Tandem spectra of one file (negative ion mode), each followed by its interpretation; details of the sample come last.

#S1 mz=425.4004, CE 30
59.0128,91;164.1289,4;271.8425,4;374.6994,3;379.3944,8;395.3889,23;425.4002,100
The ion is C27H53O3-. Confidence 1.00. tR 21.9 min.
Assigned peaks: 59.0128: C2H3O2-; 379.3944: C26H51O-; 395.3889: C26H51O2-; 425.4002: C27H53O3- precursor

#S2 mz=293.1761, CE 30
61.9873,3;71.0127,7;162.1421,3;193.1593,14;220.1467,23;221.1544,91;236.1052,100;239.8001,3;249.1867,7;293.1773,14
The ion is C17H25O4-. Confidence 1.00. tR 21.9 min.
Assigned peaks: 71.0127: C3H3O2-; 193.1593: C13H21O-; 220.1467: C14H20O2-•; 221.1544: C14H21O2-; 236.1052: C13H16O4-•; 293.1773: C17H25O4- precursor

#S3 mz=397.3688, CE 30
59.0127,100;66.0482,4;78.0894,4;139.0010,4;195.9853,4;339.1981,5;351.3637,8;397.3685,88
The ion is C25H49O3-. Confidence 1.00. tR 22.0 min.
Assigned peaks: 59.0127: C2H3O2-; 397.3685: C25H49O3- precursor

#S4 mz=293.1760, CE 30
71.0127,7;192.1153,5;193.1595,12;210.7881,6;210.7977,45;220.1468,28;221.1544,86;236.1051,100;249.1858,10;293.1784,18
Likely formula C17H26O4 ([M-H]-, ion C17H25O4-). Confidence 0.95. tR 22.1 min.
Ranked candidates for C17H26O4 [M-H]-: 27% CC(C)(C)C1=CC(O)(CCC(=O)O)C=C(C(C)(C)C)C1=O; 4% CCOC(=O)C1=CC(O)(C(C)(C)C)C(=O)C(C(C)(C)C)=C1; 4% (3,5-ditert-butyl-4-hydroxyphenyl) 3-hydroxypropanoate, CC(C)(C)c1cc(OC(=O)CCO)cc(C(C)(C)C)c1O; 65% other
Assigned peaks: 193.1595: C13H21O-; 220.1468: C14H20O2-•; 221.1544: C14H21O2-; 236.1051: C13H16O4-•; 249.1858: C16H25O2-; 293.1784: C17H25O4- precursor

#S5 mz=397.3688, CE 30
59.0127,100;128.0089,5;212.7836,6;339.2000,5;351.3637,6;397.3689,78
The ion is C25H49O3-. Confidence 0.95. tR 22.1 min.
Assigned peaks: 59.0127: C2H3O2-; 397.3689: C25H49O3- precursor

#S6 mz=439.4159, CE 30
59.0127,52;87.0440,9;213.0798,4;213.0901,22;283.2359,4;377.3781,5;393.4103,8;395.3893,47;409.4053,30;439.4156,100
The ion is C28H55O3-. Confidence 0.99. tR 22.2 min.
Assigned peaks: 59.0127: C2H3O2-; 377.3781: C26H49O-; 393.4103: C27H53O-; 395.3893: C26H51O2-; 409.4053: C27H53O2-; 439.4156: C28H55O3- precursor

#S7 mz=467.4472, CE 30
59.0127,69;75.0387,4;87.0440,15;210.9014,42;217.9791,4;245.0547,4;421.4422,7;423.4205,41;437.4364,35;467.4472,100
The ion is C30H59O3-. Confidence 0.99. tR 22.2 min.
Assigned peaks: 59.0127: C2H3O2-; 423.4205: C28H55O2-; 437.4364: C29H57O2-; 467.4472: C30H59O3- precursor

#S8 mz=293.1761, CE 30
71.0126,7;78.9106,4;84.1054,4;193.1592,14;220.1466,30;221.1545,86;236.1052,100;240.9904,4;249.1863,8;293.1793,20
The ion is C17H25O4-. Confidence 1.00. tR 22.3 min.
Assigned peaks: 193.1592: C13H21O-; 220.1466: C14H20O2-•; 221.1545: C14H21O2-; 236.1052: C13H16O4-•; 249.1863: C16H25O2-

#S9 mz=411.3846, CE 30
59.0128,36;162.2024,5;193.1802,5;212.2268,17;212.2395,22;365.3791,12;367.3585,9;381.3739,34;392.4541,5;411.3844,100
The ion is C26H51O3-. Confidence 0.99. tR 22.3 min.
Assigned peaks: 59.0128: C2H3O2-; 365.3791: C25H49O-; 367.3585: C24H47O2-; 381.3739: C25H49O2-; 411.3844: C26H51O3- precursor

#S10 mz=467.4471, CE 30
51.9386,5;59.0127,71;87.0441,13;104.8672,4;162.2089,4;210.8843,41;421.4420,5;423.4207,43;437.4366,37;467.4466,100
The ion is C30H59O3-. Likely class: Fatty Acyls. Confidence 0.99. tR 22.4 min.
Assigned peaks: 59.0127: C2H3O2-; 87.0441: C4H7O2-; 423.4207: C28H55O2-; 437.4366: C29H57O2-; 467.4466: C30H59O3- precursor

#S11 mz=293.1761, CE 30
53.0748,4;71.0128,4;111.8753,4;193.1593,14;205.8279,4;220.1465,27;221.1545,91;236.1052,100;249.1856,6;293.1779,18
The ion is C17H25O4-. Confidence 1.00. tR 22.4 min.
Assigned peaks: 193.1593: C13H21O-; 220.1465: C14H20O2-•; 221.1545: C14H21O2-; 236.1052: C13H16O4-•; 249.1856: C16H25O2-; 293.1779: C17H25O4- precursor

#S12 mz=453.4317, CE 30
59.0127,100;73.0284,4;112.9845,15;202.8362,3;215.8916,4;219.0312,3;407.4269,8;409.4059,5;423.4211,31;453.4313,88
The ion is C29H57O3-. Confidence 0.99. tR 22.5 min.
Assigned peaks: 59.0127: C2H3O2-; 423.4211: C28H55O2-; 453.4313: C29H57O3- precursor

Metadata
Instrument: Thermo Q Exactive HF-X Orbitrap
Preparation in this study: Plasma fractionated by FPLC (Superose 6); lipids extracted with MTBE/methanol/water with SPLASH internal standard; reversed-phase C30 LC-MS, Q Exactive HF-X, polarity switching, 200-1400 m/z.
Sample metadata: run type: pooled QC; method: reversed phase C30, polarity switching; chromatography: Reversed phase; Thermo Accucore C30 (150 x 2.1 mm, 2.6 µm); sec fraction: QC Pool; sample source: Plasma VLDL Fraction
Study: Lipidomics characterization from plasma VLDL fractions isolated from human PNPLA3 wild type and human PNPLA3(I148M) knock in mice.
